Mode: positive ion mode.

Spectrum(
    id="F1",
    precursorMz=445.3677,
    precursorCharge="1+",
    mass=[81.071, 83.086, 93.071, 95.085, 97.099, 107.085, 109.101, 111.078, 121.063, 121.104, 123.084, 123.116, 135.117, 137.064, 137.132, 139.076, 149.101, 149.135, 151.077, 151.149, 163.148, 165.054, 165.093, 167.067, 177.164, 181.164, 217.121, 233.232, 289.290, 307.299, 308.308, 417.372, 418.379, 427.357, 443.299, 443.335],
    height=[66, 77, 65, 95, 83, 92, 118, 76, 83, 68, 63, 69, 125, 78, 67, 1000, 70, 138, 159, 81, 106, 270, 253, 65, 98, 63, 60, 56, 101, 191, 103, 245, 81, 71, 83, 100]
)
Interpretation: Composition C29H49O3+; not identified further. Elutes at 10.8 min.
Ranked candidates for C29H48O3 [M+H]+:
- Cc1c(C)c2c(c(C=O)c1O)CCC(C)(CCCC(C)CCCC(C)CCCC(C)C)O2: 0.08
- CC(=CCC1=C(C)C(=O)C2(C)OC2(C)C1=O)CCCC(C)CCCC(C)CCCC(C)C: 0.04
- not listed: 0.88
Peaks:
- m/z 81.071 C6H9+
- m/z 83.086 C6H11+
- m/z 93.071 C7H9+
- m/z 95.085 C7H11+
- m/z 107.085 C8H11+
- m/z 109.101 C8H13+
- m/z 135.117 C10H15+
- m/z 137.132 C10H17+
- m/z 139.076 C8H11O2+
- m/z 151.149 C11H19+
- m/z 163.148 C12H19+
- m/z 165.054 C9H9O3+
- m/z 177.164 C13H21+
- m/z 289.290 C21H37+
- m/z 307.299 C21H39O+
- m/z 417.372 C28H49O2+ (CO lost)
- m/z 427.357 C29H47O2+ (H2O lost)

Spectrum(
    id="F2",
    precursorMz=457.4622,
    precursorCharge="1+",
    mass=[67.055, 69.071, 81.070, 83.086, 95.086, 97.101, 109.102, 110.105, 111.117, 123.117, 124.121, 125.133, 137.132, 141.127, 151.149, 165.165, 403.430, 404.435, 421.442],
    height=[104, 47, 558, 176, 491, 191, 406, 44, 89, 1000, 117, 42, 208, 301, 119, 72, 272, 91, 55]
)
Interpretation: Ion C29H61O3+, likely [M+H]+ of C29H60O3; structure open. Class: Fatty Acyls. Elutes at 10.8 min.
Peaks:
- m/z 67.055 C5H7+
- m/z 69.071 C5H9+
- m/z 81.070 C6H9+
- m/z 83.086 C6H11+
- m/z 95.086 C7H11+
- m/z 97.101 C7H13+
- m/z 109.102 C8H13+
- m/z 111.117 C8H15+
- m/z 123.117 C9H15+
- m/z 125.133 C9H17+
- m/z 137.132 C10H17+
- m/z 141.127 C9H17O+
- m/z 151.149 C11H19+
- m/z 165.165 C12H21+
- m/z 403.430 C29H55+ (3 H2O lost)
- m/z 421.442 C29H57O+ (2 H2O lost)

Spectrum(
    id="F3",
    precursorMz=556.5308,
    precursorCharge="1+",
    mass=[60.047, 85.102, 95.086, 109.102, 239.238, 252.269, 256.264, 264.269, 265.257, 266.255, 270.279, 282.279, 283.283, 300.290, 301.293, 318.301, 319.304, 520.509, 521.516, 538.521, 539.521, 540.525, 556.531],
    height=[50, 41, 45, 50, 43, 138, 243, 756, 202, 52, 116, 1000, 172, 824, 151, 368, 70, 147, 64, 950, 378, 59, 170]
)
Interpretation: Composition C34H70NO4+; not identified further. Elutes at 11.0 min.
Peaks:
- m/z 95.086 C7H11+
- m/z 109.102 C8H13+
- m/z 252.269 C17H34N+
- m/z 256.264 C16H34NO+
- m/z 264.269 C18H34N+
- m/z 270.279 C17H36NO+
- m/z 282.279 C18H36NO+
- m/z 300.290 C18H38NO2+
- m/z 318.301 C18H40NO3+
- m/z 520.509 C34H66NO2+ (2 H2O lost)
- m/z 538.521 C34H68NO3+ (H2O lost)
- m/z 556.531 C34H70NO4+ (precursor)

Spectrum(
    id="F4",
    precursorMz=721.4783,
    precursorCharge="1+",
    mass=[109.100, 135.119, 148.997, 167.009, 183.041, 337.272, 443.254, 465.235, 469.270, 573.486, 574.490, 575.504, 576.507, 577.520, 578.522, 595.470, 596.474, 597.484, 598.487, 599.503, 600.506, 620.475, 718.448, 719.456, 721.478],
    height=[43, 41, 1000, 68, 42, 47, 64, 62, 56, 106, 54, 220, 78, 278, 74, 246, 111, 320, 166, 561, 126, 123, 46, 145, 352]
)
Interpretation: [M+Na]+ of C39H71O8P: CCC=CCC=CCC=CCCCCCCCC(=O)OC(COC(=O)CCCCCCCCCCCCCCC)COP(=O)(O)OCC, or an isomer much like it. Elutes at 11.8 min.
Ranked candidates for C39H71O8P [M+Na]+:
- CCC=CCC=CCC=CCCCCCCCC(=O)OC(COC(=O)CCCCCCCCCCCCCCC)COP(=O)(O)OCC: 0.22
- CCCC=CCC=CCCCCCCCC(=O)OC(COC(=O)CCCCCCCC=CCCCCCCCC)COP(=O)(O)OCC: 0.04
- CCC=CCC=CCC=CCCCCCCCCCC(=O)OC(COC(=O)CCCCCCCCCCCCC)COP(=O)(O)OCC: 0.03
- not listed: 0.71
Peaks:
- m/z 148.997 C2H7NaO4P+
- m/z 167.009 C2H9NaO5P+
- m/z 337.272 C19H38NaO3+
- m/z 443.254 C21H41NaO6P+
- m/z 573.486 C35H66NaO4+
- m/z 577.520 C37H69O4+
- m/z 597.484 C37H66NaO4+
- m/z 599.503 C37H68NaO4+
- m/z 721.478 C39H71NaO8P+ (precursor)

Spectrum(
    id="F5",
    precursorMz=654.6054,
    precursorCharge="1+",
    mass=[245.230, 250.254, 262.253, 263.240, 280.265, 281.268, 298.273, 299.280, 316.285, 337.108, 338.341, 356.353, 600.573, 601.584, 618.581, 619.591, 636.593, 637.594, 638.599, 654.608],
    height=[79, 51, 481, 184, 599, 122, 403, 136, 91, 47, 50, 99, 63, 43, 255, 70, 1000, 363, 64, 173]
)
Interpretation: Ion C40H80NO5+, likely [M+H]+ of C40H79NO5; structure open. Elutes at 12.3 min.
Peaks:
- m/z 262.253 C18H32N+
- m/z 280.265 C18H34NO+
- m/z 298.273 C18H36NO2+
- m/z 316.285 C18H38NO3+
- m/z 338.341 C22H44NO+
- m/z 356.353 C22H46NO2+
- m/z 600.573 C40H74NO2+ (3 H2O lost)
- m/z 618.581 C40H76NO3+ (2 H2O lost)
- m/z 636.593 C40H78NO4+ (H2O lost)
- m/z 654.608 C40H80NO5+ (precursor)

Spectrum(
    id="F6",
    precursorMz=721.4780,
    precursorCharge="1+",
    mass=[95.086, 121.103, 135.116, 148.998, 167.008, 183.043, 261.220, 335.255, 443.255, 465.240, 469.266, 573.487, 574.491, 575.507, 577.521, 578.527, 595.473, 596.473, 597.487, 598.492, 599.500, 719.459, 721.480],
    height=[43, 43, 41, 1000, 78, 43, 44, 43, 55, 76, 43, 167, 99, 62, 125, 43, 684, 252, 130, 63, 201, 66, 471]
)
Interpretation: Ion C39H71NaO8P+, likely [M+Na]+ of C39H71O8P; structure open. Elutes at 12.5 min.
Ranked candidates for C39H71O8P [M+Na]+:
- CCC=CCC=CCC=CCCCCCCCC(=O)OC(COC(=O)CCCCCCCCCCCCCCC)COP(=O)(O)OCC: 0.30
- CCC=CCC=CCC=CCCCCCCCC(=O)OCC(COP(=O)(O)OCC)OC(=O)CCCCCCCCCCCCCCC (in silico): 0.06
- CCCCC=CCCCCCCCC(=O)OCC(COP(=O)(O)OCC)OC(=O)CCCCCCCCCC=CCC=CCCCCC: 0.05
- not listed: 0.59
Peaks:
- m/z 95.086 C7H11+
- m/z 135.116 C10H15+
- m/z 148.998 C2H7NaO4P+
- m/z 167.008 C2H9NaO5P+
- m/z 261.220 C16H30NaO+
- m/z 335.255 C19H36NaO3+
- m/z 465.240 C23H39NaO6P+
- m/z 577.521 C37H69O4+
- m/z 597.487 C37H66NaO4+
- m/z 599.500 C37H68NaO4+
- m/z 721.480 C39H71NaO8P+ (precursor)

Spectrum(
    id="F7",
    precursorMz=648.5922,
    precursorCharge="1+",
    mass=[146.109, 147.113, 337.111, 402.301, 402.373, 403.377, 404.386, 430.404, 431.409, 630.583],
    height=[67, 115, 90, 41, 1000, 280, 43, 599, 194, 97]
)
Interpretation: Best formula C41H77NO4 as [M+H]+; not identified further. Elutes at 12.6 min.
Peaks:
- m/z 402.373 C27H48NO+
- m/z 430.404 C29H52NO+
- m/z 630.583 C41H76NO3+ (H2O lost)

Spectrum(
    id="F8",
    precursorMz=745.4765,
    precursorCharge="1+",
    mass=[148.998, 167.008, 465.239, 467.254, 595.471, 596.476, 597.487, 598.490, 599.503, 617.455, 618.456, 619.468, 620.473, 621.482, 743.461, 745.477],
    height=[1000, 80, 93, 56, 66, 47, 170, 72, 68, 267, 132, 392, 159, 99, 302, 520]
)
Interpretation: Ion C41H71NaO8P+, likely [M+Na]+ of C41H71O8P; structure open. Elutes at 12.8 min.
Ranked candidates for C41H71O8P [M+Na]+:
- CCC=CCC=CCC=CCCCCCCCC(=O)OC(COC(=O)CCCCCCCC=CCC=CCCCCC)COP(=O)(O)OCC: 0.30
- not listed: 0.70
Peaks:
- m/z 148.998 C2H7NaO4P+
- m/z 167.008 C2H9NaO5P+
- m/z 467.254 C23H41NaO6P+
- m/z 745.477 C41H71NaO8P+ (precursor)

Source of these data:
Source given for the study: food metagenome
Mass spectrometer: maXis
Study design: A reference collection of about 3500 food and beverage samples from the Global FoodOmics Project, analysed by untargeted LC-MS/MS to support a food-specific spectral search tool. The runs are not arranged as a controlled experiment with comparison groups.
Material: food and beverage
Extract: ethanol
Method: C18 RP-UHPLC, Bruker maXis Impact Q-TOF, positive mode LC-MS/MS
Title: Global Foodomics dataset 3500
Keywords: food
Accession: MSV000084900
